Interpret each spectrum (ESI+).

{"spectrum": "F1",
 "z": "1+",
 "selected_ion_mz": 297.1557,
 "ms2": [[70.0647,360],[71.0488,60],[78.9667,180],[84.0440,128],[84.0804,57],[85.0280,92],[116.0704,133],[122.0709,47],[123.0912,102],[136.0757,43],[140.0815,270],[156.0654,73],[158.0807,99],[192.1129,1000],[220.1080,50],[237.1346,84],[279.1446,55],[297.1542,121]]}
Likely formula C13H20N4O4 ([M+H]+, ion C13H21N4O4+). Class: Carboxylic acids and derivatives. Retention time: 130 s.
Peak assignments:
70.0647 C4H8N+
71.0488 C4H7O+
84.0440 C4H6NO+
84.0804 C5H10N+
85.0280 C4H5O2+
116.0704 C5H10NO2+
122.0709 C6H8N3+
123.0912 C7H11N2+
136.0757 C8H10NO+
140.0815 C6H10N3O+
156.0654 C7H10NO3+
158.0807 C7H12NO3+
192.1129 C10H14N3O+
220.1080 C11H14N3O2+ (loss of C2H7NO2)
237.1346 C11H17N4O2+ (loss of C2H4O2)
279.1446 C13H19N4O3+ (loss of H2O)
297.1542 precursor
Ranked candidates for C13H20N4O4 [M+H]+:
0.12 CC(=O)NC(CCCNc1nc(C)c(O)c(C)n1)C(=O)O (in silico)
0.08 CC(=O)NC(CCCNc1nc(C)cc(CO)n1)C(=O)O (in silico)
0.80 something else

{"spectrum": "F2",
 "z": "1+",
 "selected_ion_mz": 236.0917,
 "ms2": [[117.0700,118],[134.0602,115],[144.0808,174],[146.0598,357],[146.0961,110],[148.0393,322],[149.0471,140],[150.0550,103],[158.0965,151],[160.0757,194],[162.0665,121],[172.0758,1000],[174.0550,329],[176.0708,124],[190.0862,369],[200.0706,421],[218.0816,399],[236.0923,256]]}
Likely formula C12H13NO4 ([M+H]+, ion C12H14NO4+). Retention time: 130 s.
Peak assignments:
117.0700 C9H9+
134.0602 C8H8NO+
144.0808 C10H10N+ (loss of C2H4O4)
146.0598 C9H8NO+ (loss of C3H6O3)
146.0961 C10H12N+ (loss of C2H2O4)
148.0393 C8H6NO2+ (loss of C4H8O2)
149.0471 C8H7NO2+•
150.0550 C8H8NO2+ (loss of C4H6O2)
158.0965 C11H12N+ (loss of CH2O4)
160.0757 C10H10NO+ (loss of C2H4O3)
162.0665 C10H10O2+•
172.0758 C11H10NO+ (loss of CH2O2 + H2O)
174.0550 C10H8NO2+ (loss of C2H6O2)
176.0708 C10H10NO2+ (loss of C2H4O2)
190.0862 C11H12NO2+ (loss of CH2O2)
200.0706 C12H10NO2+ (loss of 2 H2O)
218.0816 C12H12NO3+ (loss of H2O)
236.0923 precursor

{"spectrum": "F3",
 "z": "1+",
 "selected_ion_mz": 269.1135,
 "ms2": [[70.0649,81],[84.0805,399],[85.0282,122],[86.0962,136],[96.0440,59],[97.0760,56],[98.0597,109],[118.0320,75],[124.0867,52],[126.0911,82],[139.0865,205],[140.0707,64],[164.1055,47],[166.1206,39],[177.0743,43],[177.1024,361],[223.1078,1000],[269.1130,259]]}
Likely formula C12H16N2O5 ([M+H]+, ion C12H17N2O5+). Retention time: 131 s.
Peak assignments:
70.0649 C4H8N+
84.0805 C5H10N+
85.0282 C4H5O2+
86.0962 C5H12N+
96.0440 C5H6NO+
97.0760 C5H9N2+
98.0597 C5H8NO+
126.0911 C7H12NO+
139.0865 C7H11N2O+
140.0707 C7H10NO2+
177.1024 C10H13N2O+ (loss of C2H4O4)
223.1078 C11H15N2O3+ (loss of CH2O2)
269.1130 precursor

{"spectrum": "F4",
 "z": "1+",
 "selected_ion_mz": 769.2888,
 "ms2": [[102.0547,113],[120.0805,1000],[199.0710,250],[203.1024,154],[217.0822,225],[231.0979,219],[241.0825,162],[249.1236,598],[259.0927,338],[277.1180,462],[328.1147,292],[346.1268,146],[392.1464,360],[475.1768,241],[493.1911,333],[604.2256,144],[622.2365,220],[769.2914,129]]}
Likely formula C32H44N6O16 ([M+H]+, ion C32H45N6O16+). Retention time: 132 s.
Peak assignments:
102.0547 C4H8NO2+
120.0805 C8H10N+
199.0710 C8H11N2O4+
203.1024 C8H15N2O4+
241.0825 C11H9N6O+
249.1236 C13H17N2O3+
277.1180 C14H17N2O4+
328.1147 C15H20O8+•
769.2914 precursor

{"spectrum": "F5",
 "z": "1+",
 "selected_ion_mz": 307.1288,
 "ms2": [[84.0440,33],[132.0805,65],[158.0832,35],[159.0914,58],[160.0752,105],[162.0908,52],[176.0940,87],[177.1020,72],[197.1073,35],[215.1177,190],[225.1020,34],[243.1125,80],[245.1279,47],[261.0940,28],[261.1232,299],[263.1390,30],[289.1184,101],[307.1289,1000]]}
Likely formula C15H18N2O5 ([M+H]+, ion C15H19N2O5+). Class: Carboxylic acids and derivatives. Retention time: 133 s.
Peak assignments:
84.0440 C4H6NO+
132.0805 C9H10N+
158.0832 C10H10N2+•
159.0914 C10H11N2+
160.0752 C10H10NO+
162.0908 C10H12NO+
176.0940 C10H12N2O+•
177.1020 C10H13N2O+
197.1073 C13H13N2+
215.1177 C13H15N2O+ (loss of C2H4O4)
225.1020 C14H13N2O+ (loss of CH6O4)
243.1125 C14H15N2O2+ (loss of CH2O2 + H2O)
245.1279 C14H17N2O2+ (loss of CH2O3)
261.1232 C14H17N2O3+ (loss of CH2O2)
263.1390 C14H19N2O3+ (loss of CO2)
289.1184 C15H17N2O4+ (loss of H2O)
307.1289 precursor

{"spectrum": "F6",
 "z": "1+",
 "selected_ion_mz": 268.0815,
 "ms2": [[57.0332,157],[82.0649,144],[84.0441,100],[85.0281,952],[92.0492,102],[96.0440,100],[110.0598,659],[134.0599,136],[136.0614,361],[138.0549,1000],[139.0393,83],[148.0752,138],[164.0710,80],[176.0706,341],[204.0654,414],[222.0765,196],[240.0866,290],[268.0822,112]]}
Composition C12H14NO6+; not identified further. Retention time: 133 s.
Peak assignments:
57.0332 C3H5O+
82.0649 C5H8N+
84.0441 C4H6NO+
85.0281 C4H5O2+
92.0492 C6H6N+
96.0440 C5H6NO+
110.0598 C6H8NO+
134.0599 C8H8NO+
138.0549 C7H8NO2+
139.0393 C7H7O3+
148.0752 C9H10NO+
164.0710 C9H10NO2+
176.0706 C10H10NO2+ (loss of C2H4O4)
204.0654 C11H10NO3+ (loss of CH2O2 + H2O)
222.0765 C11H12NO4+ (loss of CH2O2)
240.0866 C11H14NO5+ (loss of CO)
268.0822 precursor

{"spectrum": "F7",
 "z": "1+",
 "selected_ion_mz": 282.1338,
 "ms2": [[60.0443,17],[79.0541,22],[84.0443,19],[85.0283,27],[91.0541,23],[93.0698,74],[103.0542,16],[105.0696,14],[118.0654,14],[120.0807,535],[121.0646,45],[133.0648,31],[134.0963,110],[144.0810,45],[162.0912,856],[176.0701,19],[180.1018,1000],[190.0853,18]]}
Composition C14H20NO5+; not identified further. Retention time: 134 s.
Peak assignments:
93.0698 C7H9+
120.0807 C8H10N+
121.0646 C8H9O+
134.0963 C9H12N+
144.0810 C10H10N+
162.0912 C10H12NO+
180.1018 C10H14NO2+

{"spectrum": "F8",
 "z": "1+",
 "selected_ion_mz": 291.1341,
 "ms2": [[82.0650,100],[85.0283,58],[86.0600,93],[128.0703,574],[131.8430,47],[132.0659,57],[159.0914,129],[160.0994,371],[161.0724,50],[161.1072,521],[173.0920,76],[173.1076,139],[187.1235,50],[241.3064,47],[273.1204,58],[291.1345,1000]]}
Best ion formula, uncertain: C15H19N2O4+. Retention time: 134 s.
Peak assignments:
82.0650 C5H8N+
85.0283 C4H5O2+
86.0600 C4H8NO+
128.0703 C6H10NO2+
132.0659 C5H10NO3+
159.0914 C10H11N2+
160.0994 C10H12N2+•
161.1072 C10H13N2+
173.0920 C7H13N2O3+
173.1076 C11H13N2+
187.1235 C12H15N2+
291.1345 precursor

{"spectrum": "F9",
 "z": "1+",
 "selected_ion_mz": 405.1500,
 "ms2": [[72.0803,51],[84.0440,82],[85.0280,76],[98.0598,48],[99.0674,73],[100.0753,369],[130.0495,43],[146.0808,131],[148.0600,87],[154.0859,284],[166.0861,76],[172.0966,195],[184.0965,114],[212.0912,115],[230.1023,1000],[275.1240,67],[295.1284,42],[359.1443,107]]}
Likely formula C16H24N2O10 ([M+H]+, ion C16H25N2O10+). Class: Carboxylic acids and derivatives. Retention time: 135 s.
Peak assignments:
72.0803 C4H10N+
84.0440 C4H6NO+
85.0280 C4H5O2+
98.0598 C5H8NO+
100.0753 C5H10NO+
130.0495 C5H8NO3+
146.0808 C6H12NO3+
148.0600 C5H10NO4+
154.0859 C8H12NO2+
166.0861 C9H12NO2+
172.0966 C8H14NO3+
184.0965 C9H14NO3+
212.0912 C10H14NO4+
230.1023 C10H16NO5+
275.1240 C11H19N2O6+
295.1284 C14H19N2O5+
359.1443 C15H23N2O8+ (loss of CH2O2)

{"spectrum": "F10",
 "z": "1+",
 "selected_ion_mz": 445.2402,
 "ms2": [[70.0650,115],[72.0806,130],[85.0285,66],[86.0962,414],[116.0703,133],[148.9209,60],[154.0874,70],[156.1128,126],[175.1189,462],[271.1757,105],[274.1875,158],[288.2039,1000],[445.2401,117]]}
Likely formula C18H32N6O7 ([M+H]+, ion C18H33N6O7+). Class: Polypeptides. Retention time: 136 s.
Peak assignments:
70.0650 C4H8N+
72.0806 C4H10N+
85.0285 C4H5O2+
86.0962 C5H12N+
116.0703 C5H10NO2+
156.1128 C7H14N3O+
175.1189 C6H15N4O2+
271.1757 C12H23N4O3+
274.1875 C11H24N5O3+
445.2401 precursor

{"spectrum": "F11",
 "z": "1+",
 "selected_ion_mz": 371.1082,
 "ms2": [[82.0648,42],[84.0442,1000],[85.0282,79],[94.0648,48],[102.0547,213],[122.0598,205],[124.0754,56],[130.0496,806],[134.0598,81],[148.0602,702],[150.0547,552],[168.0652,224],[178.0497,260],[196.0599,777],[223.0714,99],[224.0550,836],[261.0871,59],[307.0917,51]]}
C15H19N2O9+ fits the precursor and fragments; [M+H]+ of C15H18N2O9. Structure not assigned. Retention time: 137 s.
Peak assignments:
82.0648 C5H8N+
84.0442 C4H6NO+
85.0282 C4H5O2+
94.0648 C6H8N+
102.0547 C4H8NO2+
122.0598 C7H8NO+
124.0754 C7H10NO+
130.0496 C5H8NO3+
134.0598 C8H8NO+
148.0602 C5H10NO4+
150.0547 C8H8NO2+
168.0652 C8H10NO3+
178.0497 C9H8NO3+
196.0599 C9H10NO4+
223.0714 C10H11N2O4+
224.0550 C10H10NO5+
261.0871 C13H13N2O4+
307.0917 C14H15N2O6+ (loss of CH2O2 + H2O)

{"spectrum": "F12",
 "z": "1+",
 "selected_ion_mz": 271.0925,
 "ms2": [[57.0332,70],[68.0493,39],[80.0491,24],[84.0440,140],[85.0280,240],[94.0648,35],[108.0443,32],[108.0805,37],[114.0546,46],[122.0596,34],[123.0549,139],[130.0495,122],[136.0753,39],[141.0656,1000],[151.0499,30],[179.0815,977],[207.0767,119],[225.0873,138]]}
Likely formula C11H14N2O6 ([M+H]+, ion C11H15N2O6+). Class: Carboxylic acids and derivatives. Retention time: 137 s.
Peak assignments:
57.0332 C3H5O+
84.0440 C4H6NO+
85.0280 C4H5O2+
114.0546 C5H8NO2+
123.0549 C6H7N2O+
130.0495 C5H8NO3+
141.0656 C6H9N2O2+
179.0815 C9H11N2O2+ (loss of C2H4O4)
207.0767 C10H11N2O3+ (loss of CH2O2 + H2O)
225.0873 C10H13N2O4+ (loss of CH2O2)

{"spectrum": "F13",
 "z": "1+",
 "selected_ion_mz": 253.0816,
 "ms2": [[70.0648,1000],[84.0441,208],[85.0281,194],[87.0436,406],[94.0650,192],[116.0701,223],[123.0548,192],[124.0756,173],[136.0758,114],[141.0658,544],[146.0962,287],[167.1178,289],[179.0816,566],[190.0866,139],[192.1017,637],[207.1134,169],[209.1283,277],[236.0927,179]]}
Composition C11H13N2O5+; not identified further. Another ion of the same compound would help confirm this. Retention time: 139 s.
Peak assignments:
70.0648 C4H8N+
84.0441 C4H6NO+
85.0281 C4H5O2+
87.0436 C4H7O2+
94.0650 C6H8N+
116.0701 C5H10NO2+
123.0548 C6H7N2O+
124.0756 C7H10NO+
136.0758 C8H10NO+
141.0658 C6H9N2O2+
146.0962 C10H12N+
179.0816 C9H11N2O2+ (loss of C2H2O3)

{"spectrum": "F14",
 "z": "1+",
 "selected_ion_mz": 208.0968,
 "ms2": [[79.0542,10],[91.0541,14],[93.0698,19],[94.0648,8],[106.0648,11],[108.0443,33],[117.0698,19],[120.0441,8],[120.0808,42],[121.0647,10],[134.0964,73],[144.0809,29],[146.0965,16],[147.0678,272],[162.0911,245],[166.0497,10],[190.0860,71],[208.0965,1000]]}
Likely formula C11H13NO3 ([M+H]+, ion C11H14NO3+). Retention time: 139 s.
Peak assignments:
91.0541 C7H7+
93.0698 C7H9+
108.0443 C6H6NO+
117.0698 C9H9+ (loss of C2H5NO3)
120.0808 C8H10N+ (loss of C3H4O3)
134.0964 C9H12N+ (loss of C2H2O3)
144.0809 C10H10N+ (loss of CH2O2 + H2O)
146.0965 C10H12N+ (loss of CH2O3)
147.0678 C9H9NO+•
162.0911 C10H12NO+ (loss of CH2O2)
190.0860 C11H12NO2+ (loss of H2O)
208.0965 precursor

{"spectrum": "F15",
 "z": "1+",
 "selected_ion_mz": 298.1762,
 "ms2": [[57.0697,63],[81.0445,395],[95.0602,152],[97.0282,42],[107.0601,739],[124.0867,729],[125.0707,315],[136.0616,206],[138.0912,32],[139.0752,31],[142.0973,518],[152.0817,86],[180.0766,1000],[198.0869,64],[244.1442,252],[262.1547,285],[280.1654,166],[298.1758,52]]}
Likely formula C14H23N3O4 ([M+H]+, ion C14H24N3O4+). Retention time: 140 s.
Peak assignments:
57.0697 C4H9+
81.0445 C4H5N2+
95.0602 C5H7N2+
97.0282 C5H5O2+
107.0601 C6H7N2+
124.0867 C6H10N3+
125.0707 C6H9N2O+
142.0973 C6H12N3O+
152.0817 C7H10N3O+
180.0766 C8H10N3O2+
198.0869 C8H12N3O3+
244.1442 C14H18N3O+ (loss of 3 H2O)
262.1547 C14H20N3O2+ (loss of 2 H2O)
280.1654 C14H22N3O3+ (loss of H2O)
298.1758 precursor

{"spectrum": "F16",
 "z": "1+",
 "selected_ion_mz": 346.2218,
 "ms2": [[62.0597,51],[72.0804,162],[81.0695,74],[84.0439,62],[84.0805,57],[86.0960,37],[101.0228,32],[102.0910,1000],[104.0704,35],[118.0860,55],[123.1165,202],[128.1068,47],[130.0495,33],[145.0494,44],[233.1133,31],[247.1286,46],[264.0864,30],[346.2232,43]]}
Likely formula C17H31NO6 ([M+H]+, ion C17H32NO6+). Retention time: 141 s.
Peak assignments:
62.0597 C2H8NO+
72.0804 C4H10N+
81.0695 C6H9+
84.0439 C4H6NO+
84.0805 C5H10N+
102.0910 C5H12NO+
118.0860 C5H12NO2+
123.1165 C9H15+
128.1068 C7H14NO+
145.0494 C6H9O4+
346.2232 precursor
Ranked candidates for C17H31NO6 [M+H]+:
0.16 CC1(C)CC(OC(=O)CCC(=O)OCCO)CC(C)(C)N1CCO (in silico)
0.05 CC1(C)CC(OCCOC(=O)CCC(=O)O)CC(C)(C)N1CCO (in silico)
0.79 something else

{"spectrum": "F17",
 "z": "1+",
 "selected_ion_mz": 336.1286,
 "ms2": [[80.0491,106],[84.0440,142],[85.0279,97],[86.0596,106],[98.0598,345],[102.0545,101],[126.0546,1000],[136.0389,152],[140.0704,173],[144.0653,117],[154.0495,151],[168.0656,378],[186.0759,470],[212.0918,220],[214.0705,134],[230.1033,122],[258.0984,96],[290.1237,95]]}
Composition C13H22NO9+; not identified further. Class: Carboxylic acids and derivatives. Retention time: 142 s.
Peak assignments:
80.0491 C5H6N+
84.0440 C4H6NO+
85.0279 C4H5O2+
86.0596 C4H8NO+
98.0598 C5H8NO+
102.0545 C4H8NO2+
126.0546 C6H8NO2+
136.0389 C7H6NO2+
140.0704 C7H10NO2+
144.0653 C6H10NO3+
154.0495 C7H8NO3+
168.0656 C8H10NO3+
186.0759 C8H12NO4+
212.0918 C10H14NO4+
214.0705 C9H12NO5+
290.1237 C12H20NO7+ (loss of CH2O2)

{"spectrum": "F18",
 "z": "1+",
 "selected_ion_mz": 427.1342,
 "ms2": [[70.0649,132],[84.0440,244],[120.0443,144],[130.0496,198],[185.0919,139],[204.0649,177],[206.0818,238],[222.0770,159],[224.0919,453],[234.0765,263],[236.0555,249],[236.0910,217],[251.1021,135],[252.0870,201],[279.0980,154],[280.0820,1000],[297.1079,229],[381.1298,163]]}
Likely formula C18H22N2O10 ([M+H]+, ion C18H23N2O10+). Retention time: 144 s.
Peak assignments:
70.0649 C4H8N+
84.0440 C4H6NO+
120.0443 C7H6NO+
130.0496 C5H8NO3+
185.0919 C8H13N2O3+
204.0649 C11H10NO3+
206.0818 C11H12NO3+
224.0919 C11H14NO4+
234.0765 C12H12NO4+
236.0555 C11H10NO5+
236.0910 C12H14NO4+
251.1021 C12H15N2O4+
252.0870 C12H14NO5+
279.0980 C13H15N2O5+
280.0820 C13H14NO6+
297.1079 C13H17N2O6+
381.1298 C17H21N2O8+ (loss of CH2O2)

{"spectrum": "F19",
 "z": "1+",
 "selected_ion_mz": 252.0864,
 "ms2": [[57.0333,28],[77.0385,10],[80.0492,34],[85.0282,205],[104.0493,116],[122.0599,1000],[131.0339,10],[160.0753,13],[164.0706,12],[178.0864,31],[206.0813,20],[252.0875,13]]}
Composition C12H14NO5+; not identified further. Co-elutes with F18, which gives this ion as a fragment: possibly formed in the source. Retention time: 144 s.
Peak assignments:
85.0282 C4H5O2+
104.0493 C7H6N+
122.0599 C7H8NO+
252.0875 precursor

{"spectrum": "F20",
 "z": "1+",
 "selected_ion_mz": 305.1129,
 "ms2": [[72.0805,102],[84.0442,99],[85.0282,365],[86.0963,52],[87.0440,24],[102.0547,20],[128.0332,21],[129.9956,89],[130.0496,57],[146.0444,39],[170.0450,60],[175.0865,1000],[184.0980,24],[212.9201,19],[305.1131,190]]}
Best formula C15H16N2O5 as [M+H]+; not identified further. Retention time: 145 s.
Peak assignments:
72.0805 C4H10N+
84.0442 C4H6NO+
85.0282 C4H5O2+
86.0963 C5H12N+
130.0496 C5H8NO3+
170.0450 C7H8NO4+
175.0865 C10H11N2O+
305.1131 precursor

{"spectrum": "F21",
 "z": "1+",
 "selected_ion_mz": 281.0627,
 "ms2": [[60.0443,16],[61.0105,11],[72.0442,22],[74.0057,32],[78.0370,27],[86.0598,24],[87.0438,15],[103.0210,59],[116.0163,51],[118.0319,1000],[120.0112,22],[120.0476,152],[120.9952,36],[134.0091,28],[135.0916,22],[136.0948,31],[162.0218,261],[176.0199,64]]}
Likely formula C9H16N2O4S2 ([M+H]+, ion C9H17N2O4S2+). Retention time: 145 s.
Peak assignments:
103.0210 C4H7OS+
116.0163 C4H6NOS+
118.0319 C4H8NOS+
120.0476 C4H10NOS+
162.0218 C5H8NO3S+
176.0199 C6H10NOS2+
Ranked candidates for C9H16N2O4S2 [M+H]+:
0.15 2-acetamido-3-(2-acetamidoethyldisulfanyl)propanoic acid, CC(=O)NCCSSCC(NC(C)=O)C(=O)O (in silico)
0.85 something else

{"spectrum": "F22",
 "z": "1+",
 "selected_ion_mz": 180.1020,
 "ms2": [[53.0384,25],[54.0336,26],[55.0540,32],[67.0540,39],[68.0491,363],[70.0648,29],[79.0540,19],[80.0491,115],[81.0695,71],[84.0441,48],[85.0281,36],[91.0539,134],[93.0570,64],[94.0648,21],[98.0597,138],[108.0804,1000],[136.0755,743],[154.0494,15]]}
Composition C10H14NO2+; not identified further. Retention time: 146 s.
Peak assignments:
68.0491 C4H6N+
80.0491 C5H6N+
81.0695 C6H9+ (loss of C4H5NO2)
84.0441 C4H6NO+ (loss of C6H8O)
91.0539 C7H7+ (loss of C3H7NO2)
98.0597 C5H8NO+ (loss of C5H6O)
108.0804 C7H10N+ (loss of C3H4O2)
136.0755 C8H10NO+ (loss of C2H4O)

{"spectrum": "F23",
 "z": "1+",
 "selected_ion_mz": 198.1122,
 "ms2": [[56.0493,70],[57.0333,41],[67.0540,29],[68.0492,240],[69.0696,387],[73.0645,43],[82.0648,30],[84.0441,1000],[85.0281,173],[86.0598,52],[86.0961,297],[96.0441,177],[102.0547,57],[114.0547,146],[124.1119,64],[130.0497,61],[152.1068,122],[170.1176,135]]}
Composition C10H16NO3+; not identified further. Class: Carboxylic acids and derivatives. Retention time: 148 s.
Peak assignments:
56.0493 C3H6N+
57.0333 C3H5O+
68.0492 C4H6N+
69.0696 C5H9+
73.0645 C4H9O+
84.0441 C4H6NO+
85.0281 C4H5O2+
86.0598 C4H8NO+
86.0961 C5H12N+
96.0441 C5H6NO+
102.0547 C4H8NO2+ (loss of C6H8O)
114.0547 C5H8NO2+ (loss of C5H8O)
124.1119 C8H14N+ (loss of C2H2O3)
130.0497 C5H8NO3+ (loss of C5H8)
152.1068 C9H14NO+ (loss of CH2O2)
170.1176 C9H16NO2+ (loss of CO)

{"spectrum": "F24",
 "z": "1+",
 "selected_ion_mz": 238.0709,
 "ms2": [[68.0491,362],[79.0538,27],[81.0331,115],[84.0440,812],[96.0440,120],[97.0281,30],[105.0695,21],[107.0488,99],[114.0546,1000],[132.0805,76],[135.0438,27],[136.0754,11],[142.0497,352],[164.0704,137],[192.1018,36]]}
Composition C11H12NO5+; not identified further. Class: Carboxylic acids and derivatives. Retention time: 149 s.
Peak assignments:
68.0491 C4H6N+
81.0331 C5H5O+
84.0440 C4H6NO+
96.0440 C5H6NO+
107.0488 C7H7O+
114.0546 C5H8NO2+
132.0805 C9H10N+
142.0497 C6H8NO3+ (loss of C5H4O2)
164.0704 C9H10NO2+ (loss of C2H2O3)

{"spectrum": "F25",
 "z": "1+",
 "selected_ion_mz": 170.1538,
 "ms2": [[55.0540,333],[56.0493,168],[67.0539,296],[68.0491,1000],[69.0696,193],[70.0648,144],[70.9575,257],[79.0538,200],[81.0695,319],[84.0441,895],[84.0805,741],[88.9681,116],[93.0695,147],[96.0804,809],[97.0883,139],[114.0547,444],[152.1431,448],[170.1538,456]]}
Composition C10H20NO+; not identified further. Retention time: 149 s.
Peak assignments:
55.0540 C4H7+
56.0493 C3H6N+
67.0539 C5H7+
68.0491 C4H6N+
69.0696 C5H9+
70.0648 C4H8N+
79.0538 C6H7+ (loss of C4H13NO)
81.0695 C6H9+ (loss of C4H11NO)
84.0441 C4H6NO+ (loss of C6H14)
84.0805 C5H10N+ (loss of C5H10O)
93.0695 C7H9+ (loss of C3H11NO)
96.0804 C6H10N+ (loss of C4H10O)
152.1431 C10H18N+ (loss of H2O)
170.1538 precursor

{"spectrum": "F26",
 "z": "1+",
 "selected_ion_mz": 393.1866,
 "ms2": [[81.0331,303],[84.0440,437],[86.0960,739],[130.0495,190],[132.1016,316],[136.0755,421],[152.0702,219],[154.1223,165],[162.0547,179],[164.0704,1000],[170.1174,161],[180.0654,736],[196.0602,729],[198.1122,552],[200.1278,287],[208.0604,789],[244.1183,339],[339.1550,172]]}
Likely formula C16H28N2O9 ([M+H]+, ion C16H29N2O9+). Class: Carboxylic acids and derivatives. Retention time: 150 s.
Peak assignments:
81.0331 C5H5O+
84.0440 C4H6NO+
86.0960 C5H12N+
130.0495 C5H8NO3+
132.1016 C6H14NO2+
136.0755 C8H10NO+
152.0702 C8H10NO2+
154.1223 C9H16NO+
162.0547 C9H8NO2+
164.0704 C9H10NO2+
170.1174 C9H16NO2+
180.0654 C9H10NO3+
196.0602 C9H10NO4+
198.1122 C10H16NO3+
200.1278 C10H18NO3+
208.0604 C10H10NO4+
244.1183 C11H18NO5+
339.1550 C16H23N2O6+ (loss of 3 H2O)

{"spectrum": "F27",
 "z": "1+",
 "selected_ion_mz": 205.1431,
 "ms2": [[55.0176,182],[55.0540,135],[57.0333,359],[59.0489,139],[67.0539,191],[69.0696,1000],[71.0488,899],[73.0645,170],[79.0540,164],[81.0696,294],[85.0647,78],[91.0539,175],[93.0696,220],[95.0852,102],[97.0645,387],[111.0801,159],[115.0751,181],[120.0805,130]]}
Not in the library, but it fragments like 10-Hydroxydecanoic acid (O=C(O)CCCCCCCCCO) offset by +15.9949 = +O. Likely C10H20O4, observed as [M+H]+. The link is tentative. Retention time: 150 s.
Peak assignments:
55.0176 C3H3O+
55.0540 C4H7+
57.0333 C3H5O+
59.0489 C3H7O+
67.0539 C5H7+
69.0696 C5H9+
71.0488 C4H7O+
73.0645 C4H9O+
79.0540 C6H7+
81.0696 C6H9+
85.0647 C5H9O+
91.0539 C7H7+
93.0696 C7H9+
95.0852 C7H11+
97.0645 C6H9O+
111.0801 C7H11O+ (loss of C3H10O3)
115.0751 C6H11O2+ (loss of C4H10O2)

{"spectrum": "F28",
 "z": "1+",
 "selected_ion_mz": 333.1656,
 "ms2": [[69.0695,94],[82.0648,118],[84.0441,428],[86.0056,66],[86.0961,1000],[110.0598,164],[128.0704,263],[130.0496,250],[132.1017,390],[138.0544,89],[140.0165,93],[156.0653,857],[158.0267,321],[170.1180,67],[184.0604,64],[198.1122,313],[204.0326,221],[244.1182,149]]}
Likely formula C14H24N2O7 ([M+H]+, ion C14H25N2O7+). Class: Carboxylic acids and derivatives. Retention time: 152 s.
Peak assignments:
69.0695 C5H9+
82.0648 C5H8N+
84.0441 C4H6NO+
86.0961 C5H12N+
110.0598 C6H8NO+
128.0704 C6H10NO2+
130.0496 C5H8NO3+
132.1017 C6H14NO2+
138.0544 C7H8NO2+
156.0653 C7H10NO3+
170.1180 C9H16NO2+
184.0604 C8H10NO4+
198.1122 C10H16NO3+
244.1182 C11H18NO5+ (loss of C3H7NO2)

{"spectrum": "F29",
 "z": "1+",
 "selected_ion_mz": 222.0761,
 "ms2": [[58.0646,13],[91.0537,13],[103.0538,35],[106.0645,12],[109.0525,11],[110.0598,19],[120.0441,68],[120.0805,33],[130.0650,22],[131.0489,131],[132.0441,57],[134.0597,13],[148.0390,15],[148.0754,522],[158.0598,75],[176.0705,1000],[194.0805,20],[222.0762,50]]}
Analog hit: Indole-3-pyrubate | O=C(O)C(=O)Cc1c[nH]c2ccccc12 | [M+H]+ | delta +18.0106 | +H2O. That gives C11H12NO4+. The formula is firmer than the structure. Retention time: 154 s.
Peak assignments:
103.0538 C8H7+
120.0441 C7H6NO+
120.0805 C8H10N+
130.0650 C9H8N+ (loss of C2H4O4)
131.0489 C9H7O+ (loss of C2H5NO3)
148.0754 C9H10NO+ (loss of C2H2O3)
158.0598 C10H8NO+ (loss of CH2O2 + H2O)
176.0705 C10H10NO2+ (loss of CH2O2)
194.0805 C10H12NO3+ (loss of CO)
222.0762 precursor

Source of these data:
Organism: Amycolatopsis japonicum
MS platform: Orbitrap ID-X
Study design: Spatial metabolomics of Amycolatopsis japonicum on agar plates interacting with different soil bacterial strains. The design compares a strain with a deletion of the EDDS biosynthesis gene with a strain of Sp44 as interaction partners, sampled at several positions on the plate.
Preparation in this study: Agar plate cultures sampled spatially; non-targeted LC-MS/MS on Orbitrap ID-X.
Setting: agar plate
Dataset: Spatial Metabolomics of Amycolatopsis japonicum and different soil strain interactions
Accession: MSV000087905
